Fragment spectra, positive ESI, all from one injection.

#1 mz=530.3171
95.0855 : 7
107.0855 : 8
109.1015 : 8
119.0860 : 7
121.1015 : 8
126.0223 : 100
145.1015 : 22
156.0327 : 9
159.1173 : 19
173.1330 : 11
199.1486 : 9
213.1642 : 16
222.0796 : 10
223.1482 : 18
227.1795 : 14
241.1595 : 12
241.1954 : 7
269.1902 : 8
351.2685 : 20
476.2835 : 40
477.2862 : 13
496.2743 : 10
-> C27H48NO7S+; most likely C27H47NO7S as [M+H]+. No structure assigned. Class: Steroids and steroid derivatives. Observed at 231 s.
Peaks: 95.0855: C7H11+ | 107.0855: C8H11+ | 109.1015: C8H13+ | 119.0860: C9H11+ | 121.1015: C9H13+ | 126.0223: C2H8NO3S+ | 145.1015: C11H13+ | 156.0327: C3H10NO4S+ | 159.1173: C12H15+ | 173.1330: C13H17+ | 199.1486: C15H19+ | 213.1642: C16H21+ | 222.0796: C8H16NO4S+ | 223.1482: C17H19+ | 227.1795: C17H23+ | 241.1595: C17H21O+ | 241.1954: C18H25+ | 269.1902: C19H25O+ | 351.2685: C25H35O+ (loss of C2H13NO6S) | 476.2835: C27H42NO4S+ (loss of 3 H2O) | 496.2743: C26H42NO6S+ (loss of CH6O)
Ranked candidates for C27H47NO7S [M+H]+: 0.15 CC(CCCC(=O)NCCS(=O)(=O)O)C1CCC2C3C(O)CC4CC(O)CCC4(C)C3CC(O)C12C (in silico) | 0.03 CCC12C(O)CC3C(C(O)CC4CC(O)CCC43C)C1CCC2C(C)CCC(=O)NCCS(=O)(=O)O | 0.82 other

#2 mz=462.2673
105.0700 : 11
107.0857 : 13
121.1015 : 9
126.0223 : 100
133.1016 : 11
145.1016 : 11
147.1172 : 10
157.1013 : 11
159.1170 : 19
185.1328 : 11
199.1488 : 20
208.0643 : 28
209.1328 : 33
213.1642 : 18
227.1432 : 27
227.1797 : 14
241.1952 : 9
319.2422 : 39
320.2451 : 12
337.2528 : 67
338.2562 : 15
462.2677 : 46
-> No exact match. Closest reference: Taurodeoxycholic acid, CC(CCC(=O)NCCS(=O)(=O)O)C1CCC2C3CCC4CC(O)CCC4(C)C3CC(O)C12C ([M+H-2H2O]+ 464.2829), shifted by -2.0157 (-H2). Ion formula C26H40NO4S+. The link is tentative. Observed at 223 s.
Peaks: 105.0700: C8H9+ | 107.0857: C8H11+ | 121.1015: C9H13+ | 126.0223: C2H8NO3S+ | 133.1016: C10H13+ | 145.1016: C11H13+ | 147.1172: C11H15+ | 157.1013: C12H13+ | 159.1170: C12H15+ | 185.1328: C14H17+ | 199.1488: C15H19+ | 208.0643: C7H14NO4S+ | 209.1328: C16H17+ | 213.1642: C16H21+ | 227.1432: C16H19O+ | 227.1797: C17H23+ | 241.1952: C18H25+ | 319.2422: C24H31+ (loss of C2H9NO4S) | 337.2528: C24H33O+ (loss of C2H7NO3S) | 462.2677: C26H40NO4S+ precursor

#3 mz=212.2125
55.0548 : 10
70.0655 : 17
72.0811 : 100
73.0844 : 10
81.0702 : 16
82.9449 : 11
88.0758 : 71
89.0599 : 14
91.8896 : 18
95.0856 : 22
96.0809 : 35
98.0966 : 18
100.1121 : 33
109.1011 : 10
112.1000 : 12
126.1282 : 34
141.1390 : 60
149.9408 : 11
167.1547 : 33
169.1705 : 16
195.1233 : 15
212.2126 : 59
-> The ion is C12H26N3+. Another ion of the same compound would help confirm this. Observed at 247 s.
Peaks: 55.0548: C4H7+ (loss of C8H19N3) | 70.0655: C4H8N+ (loss of C8H18N2) | 72.0811: C4H10N+ (loss of C8H16N2) | 81.0702: C6H9+ (loss of C6H17N3) | 95.0856: C7H11+ (loss of C5H15N3) | 96.0809: C6H10N+ (loss of C6H16N2) | 98.0966: C6H12N+ (loss of C6H14N2) | 100.1121: C6H14N+ (loss of C6H12N2) | 109.1011: C8H13+ (loss of C4H13N3) | 126.1282: C8H16N+ (loss of C4H10N2) | 141.1390: C8H17N2+ (loss of C4H9N) | 167.1547: C10H19N2+ (loss of C2H7N) | 169.1705: C10H21N2+ (loss of C2H5N) | 212.2126: C12H26N3+ precursor

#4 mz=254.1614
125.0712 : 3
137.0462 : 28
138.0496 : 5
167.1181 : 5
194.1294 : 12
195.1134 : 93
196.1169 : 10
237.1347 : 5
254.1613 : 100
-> The ion is C11H20N5O2+. Class: Carboxylic acids and derivatives. Observed at 24 s.
Peaks: 137.0462: C5H5N4O+ (loss of C6H15NO) | 167.1181: C9H15N2O+ (loss of C2H5N3O) | 194.1294: C10H16N3O+ (loss of CH4N2O) | 195.1134: C10H15N2O2+ (loss of CH5N3) | 237.1347: C11H17N4O2+ (loss of NH3) | 254.1613: C11H20N5O2+ precursor

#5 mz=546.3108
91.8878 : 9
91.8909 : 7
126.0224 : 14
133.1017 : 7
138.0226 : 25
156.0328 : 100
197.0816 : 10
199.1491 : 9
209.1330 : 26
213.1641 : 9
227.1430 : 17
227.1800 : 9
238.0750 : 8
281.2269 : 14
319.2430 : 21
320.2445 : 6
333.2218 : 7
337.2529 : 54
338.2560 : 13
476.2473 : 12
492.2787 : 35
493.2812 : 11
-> C27H48NO8S+; most likely C27H47NO8S as [M+H]+. No structure assigned. Class: Steroids and steroid derivatives. Observed at 213 s.
Peaks: 126.0224: C2H8NO3S+ | 133.1017: C10H13+ | 138.0226: C3H8NO3S+ | 156.0328: C3H10NO4S+ | 197.0816: C10H13O4+ | 199.1491: C15H19+ | 209.1330: C16H17+ | 213.1641: C16H21+ | 227.1430: C16H19O+ | 227.1800: C17H23+ | 238.0750: C8H16NO5S+ | 281.2269: C21H29+ | 319.2430: C24H31+ | 333.2218: C24H29O+ | 337.2529: C24H33O+ | 476.2473: C26H38NO5S+ (loss of CH10O3) | 492.2787: C27H42NO5S+ (loss of 3 H2O)
Ranked candidates for C27H47NO8S [M+H]+: 0.45 CC(CCC(=O)NC(CO)CS(=O)(=O)O)C1CCC2C3C(O)CC4CC(O)CCC4(C)C3CC(O)C12C | 0.07 CC(CCC(=O)NCC(O)CS(=O)(=O)O)C1CCC2C3C(O)CC4CC(O)CCC4(C)C3CC(O)C12C (in silico) | 0.48 other

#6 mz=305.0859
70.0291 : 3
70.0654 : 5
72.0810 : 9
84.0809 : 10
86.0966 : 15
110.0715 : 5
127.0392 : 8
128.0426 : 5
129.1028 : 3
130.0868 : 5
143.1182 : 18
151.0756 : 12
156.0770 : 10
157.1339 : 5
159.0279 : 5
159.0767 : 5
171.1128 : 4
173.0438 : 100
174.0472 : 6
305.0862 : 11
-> C11H14N4NaO5+; most likely C11H14N4O5 as [M+Na]+. No structure assigned. Observed at 29 s.
Peaks: 70.0654: C4H8N+ | 72.0810: C4H10N+ | 84.0809: C5H10N+ | 86.0966: C5H12N+ | 110.0715: C5H8N3+ (loss of C6H6NNaO5) | 127.0392: C6H7O3+ (loss of C5H7N4NaO2) | 130.0868: C6H12NO2+ (loss of C5H2N3NaO3) | 151.0756: C9H11O2+ (loss of C2H3N4NaO3) | 156.0770: C6H10N3O2+ (loss of C5H4NNaO3) | 159.0279: C5H4N4NaO+ (loss of C6H10O4) | 159.0767: C6H11N2O3+ (loss of C5H3N2NaO2) | 173.0438: C6H6N4NaO+ (loss of C5H8O4) | 305.0862: C11H14N4NaO5+ precursor
Ranked candidates for C11H14N4O5 [M+Na]+: 0.08 1-Methylinosine, Cn1cnc2c(ncn2C2OC(CO)C(O)C2O)c1=O | 0.06 6-O-methylinosine, COc1ncnc2c1ncn2C1OC(CO)C(O)C1O | 0.86 other

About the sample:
Species: Mus musculus
Acquired on: Q Exactive
Preparation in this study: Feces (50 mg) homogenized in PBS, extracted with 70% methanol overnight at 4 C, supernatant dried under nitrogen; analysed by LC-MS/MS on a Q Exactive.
Sample metadata: treatment: mono-colonized with Prevotella bivia; material: feces
Project: Mono-Colonized GF Reporter Mice
